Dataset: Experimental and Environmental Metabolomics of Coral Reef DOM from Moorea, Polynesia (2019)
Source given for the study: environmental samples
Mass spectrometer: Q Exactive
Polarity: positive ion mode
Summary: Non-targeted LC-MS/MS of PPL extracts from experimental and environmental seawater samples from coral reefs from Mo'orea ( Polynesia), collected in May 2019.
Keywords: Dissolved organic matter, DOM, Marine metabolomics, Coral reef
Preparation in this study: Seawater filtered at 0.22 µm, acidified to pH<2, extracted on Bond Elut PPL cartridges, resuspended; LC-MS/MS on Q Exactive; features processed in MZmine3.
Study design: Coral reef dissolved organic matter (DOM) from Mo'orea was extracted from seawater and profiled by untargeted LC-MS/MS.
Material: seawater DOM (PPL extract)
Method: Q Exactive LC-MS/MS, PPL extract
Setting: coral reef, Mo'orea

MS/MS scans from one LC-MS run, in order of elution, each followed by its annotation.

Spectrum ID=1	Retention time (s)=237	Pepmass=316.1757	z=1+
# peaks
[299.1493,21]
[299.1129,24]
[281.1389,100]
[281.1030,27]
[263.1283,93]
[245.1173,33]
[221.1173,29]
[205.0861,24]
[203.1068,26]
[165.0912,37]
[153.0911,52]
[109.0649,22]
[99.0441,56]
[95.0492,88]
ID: C15H26NO6+; most likely C15H22O6 as [M+NH4]+. No structure assigned. Estimated probability 0.95.
Fragment ions: 299.1493 C15H23O6+; 281.1389 C15H21O5+; 263.1283 C15H19O4+; 245.1173 C15H17O3+; 221.1173 C13H17O3+; 205.0861 C12H13O3+; 203.1068 C13H15O2+; 109.0649 C7H9O+; 99.0441 C5H7O2+; 95.0492 C6H7O+

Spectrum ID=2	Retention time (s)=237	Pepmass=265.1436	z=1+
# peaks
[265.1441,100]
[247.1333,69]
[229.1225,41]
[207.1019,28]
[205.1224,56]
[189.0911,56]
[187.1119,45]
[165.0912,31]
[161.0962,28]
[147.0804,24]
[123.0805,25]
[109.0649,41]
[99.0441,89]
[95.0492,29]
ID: Ion formula C15H21O4+; adduct and structure open. Estimated probability 1.00.
Fragment ions: 265.1441 precursor; 247.1333 C15H19O3+; 229.1225 C15H17O2+; 207.1019 C12H15O3+; 205.1224 C13H17O2+; 189.0911 C12H13O2+; 187.1119 C13H15O+; 161.0962 C11H13O+; 147.0804 C10H11O+; 109.0649 C7H9O+; 99.0441 C5H7O2+; 95.0492 C6H7O+

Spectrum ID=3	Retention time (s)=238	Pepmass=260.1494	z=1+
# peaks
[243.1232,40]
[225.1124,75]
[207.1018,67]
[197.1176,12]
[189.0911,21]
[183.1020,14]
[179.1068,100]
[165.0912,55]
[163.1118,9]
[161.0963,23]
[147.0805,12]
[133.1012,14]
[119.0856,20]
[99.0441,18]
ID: Ion formula C12H22NO5+; adduct and structure open. Estimated probability 1.00.
Fragment ions: 243.1232 C12H19O5+; 225.1124 C12H17O4+; 207.1018 C12H15O3+; 197.1176 C11H17O3+; 189.0911 C12H13O2+; 183.1020 C10H15O3+; 179.1068 C11H15O2+; 163.1118 C11H15O+; 161.0963 C11H13O+; 147.0805 C10H11O+; 119.0856 C9H11+; 99.0441 C5H7O2+

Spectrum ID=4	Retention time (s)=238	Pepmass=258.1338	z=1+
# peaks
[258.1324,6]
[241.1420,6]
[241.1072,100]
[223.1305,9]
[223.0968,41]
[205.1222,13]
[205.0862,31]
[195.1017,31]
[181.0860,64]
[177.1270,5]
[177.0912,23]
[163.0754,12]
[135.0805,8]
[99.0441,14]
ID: Ion formula C12H20NO5+; adduct and structure open. Estimated probability 1.00.
Fragment ions: 258.1324 precursor; 241.1072 C12H17O5+; 223.0968 C12H15O4+; 205.0862 C12H13O3+; 195.1017 C11H15O3+; 181.0860 C10H13O3+; 177.0912 C11H13O2+; 163.0754 C10H11O2+; 99.0441 C5H7O2+

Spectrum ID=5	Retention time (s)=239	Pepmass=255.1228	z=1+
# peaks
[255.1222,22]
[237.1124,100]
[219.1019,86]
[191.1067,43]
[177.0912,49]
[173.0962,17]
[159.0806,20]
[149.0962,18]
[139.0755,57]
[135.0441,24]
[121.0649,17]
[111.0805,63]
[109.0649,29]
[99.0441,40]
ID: Ion formula C13H19O5+; adduct and structure open. Estimated probability 0.99.
Fragment ions: 255.1222 precursor; 237.1124 C13H17O4+; 219.1019 C13H15O3+; 191.1067 C12H15O2+; 177.0912 C11H13O2+; 173.0962 C12H13O+; 159.0806 C11H11O+; 135.0441 C8H7O2+; 121.0649 C8H9O+; 111.0805 C7H11O+; 109.0649 C7H9O+; 99.0441 C5H7O2+

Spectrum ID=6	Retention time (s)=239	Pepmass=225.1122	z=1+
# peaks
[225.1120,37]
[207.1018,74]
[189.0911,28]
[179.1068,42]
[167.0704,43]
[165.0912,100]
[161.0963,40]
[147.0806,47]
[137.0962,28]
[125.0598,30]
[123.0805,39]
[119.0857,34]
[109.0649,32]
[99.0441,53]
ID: Ion formula C12H17O4+; adduct and structure open. Estimated probability 1.00.
Fragment ions: 225.1120 precursor; 207.1018 C12H15O3+; 189.0911 C12H13O2+; 179.1068 C11H15O2+; 167.0704 C9H11O3+; 161.0963 C11H13O+; 147.0806 C10H11O+; 137.0962 C9H13O+; 119.0857 C9H11+; 109.0649 C7H9O+; 99.0441 C5H7O2+

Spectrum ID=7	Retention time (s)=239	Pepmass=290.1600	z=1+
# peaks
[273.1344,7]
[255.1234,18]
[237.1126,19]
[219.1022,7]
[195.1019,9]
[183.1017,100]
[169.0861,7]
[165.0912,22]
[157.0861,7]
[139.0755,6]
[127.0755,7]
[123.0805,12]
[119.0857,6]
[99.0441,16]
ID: Ion formula C13H24NO6+; adduct and structure open. Estimated probability 1.00.
Fragment ions: 273.1344 C13H21O6+; 255.1234 C13H19O5+; 237.1126 C13H17O4+; 219.1022 C13H15O3+; 195.1019 C11H15O3+; 183.1017 C10H15O3+; 169.0861 C9H13O3+; 157.0861 C8H13O3+; 127.0755 C7H11O2+; 119.0857 C9H11+; 99.0441 C5H7O2+

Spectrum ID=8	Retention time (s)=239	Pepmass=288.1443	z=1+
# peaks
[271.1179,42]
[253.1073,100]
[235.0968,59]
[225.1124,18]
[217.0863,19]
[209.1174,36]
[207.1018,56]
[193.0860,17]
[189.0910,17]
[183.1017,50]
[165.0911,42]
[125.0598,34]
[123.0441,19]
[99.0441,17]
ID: C13H22NO6+; most likely C13H18O6 as [M+NH4]+. No structure assigned. Estimated probability 1.00.
Fragment ions: 271.1179 C13H19O6+; 253.1073 C13H17O5+; 235.0968 C13H15O4+; 225.1124 C12H17O4+; 217.0863 C13H13O3+; 209.1174 C12H17O3+; 207.1018 C12H15O3+; 193.0860 C11H13O3+; 189.0910 C12H13O2+; 183.1017 C10H15O3+; 123.0441 C7H7O2+; 99.0441 C5H7O2+

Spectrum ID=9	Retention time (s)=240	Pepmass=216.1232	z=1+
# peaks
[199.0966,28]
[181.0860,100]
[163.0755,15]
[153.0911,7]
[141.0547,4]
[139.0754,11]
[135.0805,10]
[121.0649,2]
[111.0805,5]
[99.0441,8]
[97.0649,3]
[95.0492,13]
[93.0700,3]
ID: C10H18NO4+; most likely C10H14O4 as [M+NH4]+. No structure assigned. Estimated probability 0.97.
Fragment ions: 199.0966 C10H15O4+; 181.0860 C10H13O3+; 163.0755 C10H11O2+; 111.0805 C7H11O+; 99.0441 C5H7O2+; 95.0492 C6H7O+

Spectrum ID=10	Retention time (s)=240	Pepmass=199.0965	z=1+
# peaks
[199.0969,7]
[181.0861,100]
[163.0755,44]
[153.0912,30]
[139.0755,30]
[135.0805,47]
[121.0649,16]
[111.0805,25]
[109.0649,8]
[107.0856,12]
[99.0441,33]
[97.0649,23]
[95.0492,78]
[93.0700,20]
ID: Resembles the [M+H]+ spectrum of 7,8-dihydroxy-3,5,7-trimethyl-8,8a-dihydro-1H-isochromen-6(7H)-one (CC1=CC2=C(C)C(=O)C(C)(O)C(O)C2CO1, m/z 225.1121); the precursor differs by -C2H2. That gives C10H14O4 ([M+H]+). The scaffold is a hypothesis. Possibly an in-source product of 9.
Fragment ions: 199.0969 precursor; 181.0861 C10H13O3+; 163.0755 C10H11O2+; 121.0649 C8H9O+; 111.0805 C7H11O+; 109.0649 C7H9O+; 107.0856 C8H11+; 97.0649 C6H9O+; 95.0492 C6H7O+; 93.0700 C7H9+

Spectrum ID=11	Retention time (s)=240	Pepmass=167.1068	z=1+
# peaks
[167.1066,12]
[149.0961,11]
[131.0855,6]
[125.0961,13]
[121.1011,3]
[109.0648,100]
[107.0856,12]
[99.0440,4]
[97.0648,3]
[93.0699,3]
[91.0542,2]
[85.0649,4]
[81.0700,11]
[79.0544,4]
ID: Ion formula C10H15O2+; adduct and structure open. Estimated probability 1.00.
Fragment ions: 167.1066 precursor; 131.0855 C10H11+; 125.0961 C8H13O+; 109.0648 C7H9O+; 107.0856 C8H11+; 81.0700 C6H9+; 79.0544 C6H7+

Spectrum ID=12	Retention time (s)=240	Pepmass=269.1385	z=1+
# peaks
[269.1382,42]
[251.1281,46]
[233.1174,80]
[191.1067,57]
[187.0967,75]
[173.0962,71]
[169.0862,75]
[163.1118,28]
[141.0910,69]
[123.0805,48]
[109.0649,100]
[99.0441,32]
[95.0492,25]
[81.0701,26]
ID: Ion formula C14H21O5+; adduct and structure open. Estimated probability 0.99.
Fragment ions: 269.1382 precursor; 251.1281 C14H19O4+; 233.1174 C14H17O3+; 191.1067 C12H15O2+; 187.0967 C9H15O4+; 173.0962 C12H13O+; 169.0862 C9H13O3+; 163.1118 C11H15O+; 141.0910 C8H13O2+; 109.0649 C7H9O+; 99.0441 C5H7O2+; 95.0492 C6H7O+; 81.0701 C6H9+

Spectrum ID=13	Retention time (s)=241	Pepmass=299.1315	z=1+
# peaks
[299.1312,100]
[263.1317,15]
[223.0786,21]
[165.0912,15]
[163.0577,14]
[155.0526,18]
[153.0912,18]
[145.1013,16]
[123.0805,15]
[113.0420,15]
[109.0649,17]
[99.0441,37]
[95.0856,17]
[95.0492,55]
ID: Ion formula probably C15H23O4S+. Estimated probability 0.64.
Fragment ions: 299.1312 precursor; 223.0786 C12H15O2S+; 163.0577 C10H11S+; 155.0526 C8H11OS+; 145.1013 C11H13+; 113.0420 C6H9S+; 109.0649 C7H9O+; 99.0441 C5H7O2+; 95.0856 C7H11+; 95.0492 C6H7O+

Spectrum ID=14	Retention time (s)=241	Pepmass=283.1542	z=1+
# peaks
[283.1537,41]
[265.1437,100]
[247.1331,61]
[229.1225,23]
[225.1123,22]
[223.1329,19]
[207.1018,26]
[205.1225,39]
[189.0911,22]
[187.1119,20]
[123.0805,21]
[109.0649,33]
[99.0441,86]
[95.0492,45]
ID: Ion formula C15H23O5+; adduct and structure open. Estimated probability 1.00.
Fragment ions: 283.1537 precursor; 265.1437 C15H21O4+; 247.1331 C15H19O3+; 229.1225 C15H17O2+; 225.1123 C12H17O4+; 223.1329 C13H19O3+; 207.1018 C12H15O3+; 205.1225 C13H17O2+; 189.0911 C12H13O2+; 187.1119 C13H15O+; 109.0649 C7H9O+; 99.0441 C5H7O2+; 95.0492 C6H7O+

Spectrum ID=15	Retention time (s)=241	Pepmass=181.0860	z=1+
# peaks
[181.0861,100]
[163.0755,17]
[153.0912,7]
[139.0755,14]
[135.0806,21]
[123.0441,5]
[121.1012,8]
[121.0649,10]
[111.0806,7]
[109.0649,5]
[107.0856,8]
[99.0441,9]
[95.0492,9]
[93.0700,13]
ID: Ion formula C10H13O3+; adduct and structure open. Estimated probability 1.00.
Fragment ions: 181.0861 precursor; 163.0755 C10H11O2+; 123.0441 C7H7O2+; 121.0649 C8H9O+; 111.0806 C7H11O+; 109.0649 C7H9O+; 107.0856 C8H11+; 99.0441 C5H7O2+; 95.0492 C6H7O+; 93.0700 C7H9+

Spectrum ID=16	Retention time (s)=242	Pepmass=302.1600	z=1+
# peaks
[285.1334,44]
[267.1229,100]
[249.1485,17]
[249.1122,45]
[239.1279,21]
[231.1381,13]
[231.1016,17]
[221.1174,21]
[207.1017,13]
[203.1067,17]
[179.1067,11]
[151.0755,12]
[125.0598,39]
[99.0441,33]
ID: C14H24NO6+; most likely C14H20O6 as [M+NH4]+. No structure assigned. Estimated probability 0.96.
Fragment ions: 285.1334 C14H21O6+; 267.1229 C14H19O5+; 249.1122 C14H17O4+; 239.1279 C13H19O4+; 231.1016 C14H15O3+; 221.1174 C13H17O3+; 207.1017 C12H15O3+; 203.1067 C13H15O2+; 179.1067 C11H15O2+; 151.0755 C9H11O2+; 99.0441 C5H7O2+

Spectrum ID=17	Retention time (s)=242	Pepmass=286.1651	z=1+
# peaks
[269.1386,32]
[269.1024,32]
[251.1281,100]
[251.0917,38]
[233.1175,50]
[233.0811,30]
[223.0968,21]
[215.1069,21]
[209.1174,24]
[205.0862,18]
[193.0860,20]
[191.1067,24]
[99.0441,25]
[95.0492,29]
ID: C14H24NO5+; most likely C14H20O5 as [M+NH4]+. No structure assigned. Estimated probability 0.96.
Fragment ions: 269.1386 C14H21O5+; 251.1281 C14H19O4+; 233.1175 C14H17O3+; 223.0968 C12H15O4+; 215.1069 C14H15O2+; 209.1174 C12H17O3+; 205.0862 C12H13O3+; 193.0860 C11H13O3+; 191.1067 C12H15O2+; 99.0441 C5H7O2+; 95.0492 C6H7O+

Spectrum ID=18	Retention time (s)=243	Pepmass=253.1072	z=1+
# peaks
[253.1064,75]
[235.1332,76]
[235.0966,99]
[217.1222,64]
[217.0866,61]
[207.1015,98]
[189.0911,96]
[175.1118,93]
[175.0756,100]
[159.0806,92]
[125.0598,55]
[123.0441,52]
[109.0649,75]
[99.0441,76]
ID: Ion formula C13H17O5+; adduct and structure open. Estimated probability 0.99.
Fragment ions: 253.1064 precursor; 235.0966 C13H15O4+; 217.0866 C13H13O3+; 207.1015 C12H15O3+; 189.0911 C12H13O2+; 175.1118 C12H15O+; 175.0756 C11H11O2+; 159.0806 C11H11O+; 123.0441 C7H7O2+; 109.0649 C7H9O+; 99.0441 C5H7O2+

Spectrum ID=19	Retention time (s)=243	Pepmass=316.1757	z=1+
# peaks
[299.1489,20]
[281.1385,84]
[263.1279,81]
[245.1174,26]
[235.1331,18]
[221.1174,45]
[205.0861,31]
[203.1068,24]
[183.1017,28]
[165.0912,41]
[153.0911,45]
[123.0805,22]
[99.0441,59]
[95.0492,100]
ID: C15H26NO6+; most likely C15H22O6 as [M+NH4]+. No structure assigned. Estimated probability 0.95.
Fragment ions: 299.1489 C15H23O6+; 281.1385 C15H21O5+; 263.1279 C15H19O4+; 245.1174 C15H17O3+; 235.1331 C14H19O3+; 221.1174 C13H17O3+; 205.0861 C12H13O3+; 203.1068 C13H15O2+; 183.1017 C10H15O3+; 99.0441 C5H7O2+; 95.0492 C6H7O+

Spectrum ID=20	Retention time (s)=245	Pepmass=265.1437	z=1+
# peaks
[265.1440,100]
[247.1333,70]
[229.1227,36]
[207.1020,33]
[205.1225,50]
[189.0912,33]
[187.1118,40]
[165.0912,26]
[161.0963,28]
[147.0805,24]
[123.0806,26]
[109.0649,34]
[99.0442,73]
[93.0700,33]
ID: Ion formula C15H21O4+; adduct and structure open. Estimated probability 1.00.
Fragment ions: 265.1440 precursor; 247.1333 C15H19O3+; 229.1227 C15H17O2+; 207.1020 C12H15O3+; 205.1225 C13H17O2+; 189.0912 C12H13O2+; 187.1118 C13H15O+; 161.0963 C11H13O+; 147.0805 C10H11O+; 109.0649 C7H9O+; 99.0442 C5H7O2+; 93.0700 C7H9+
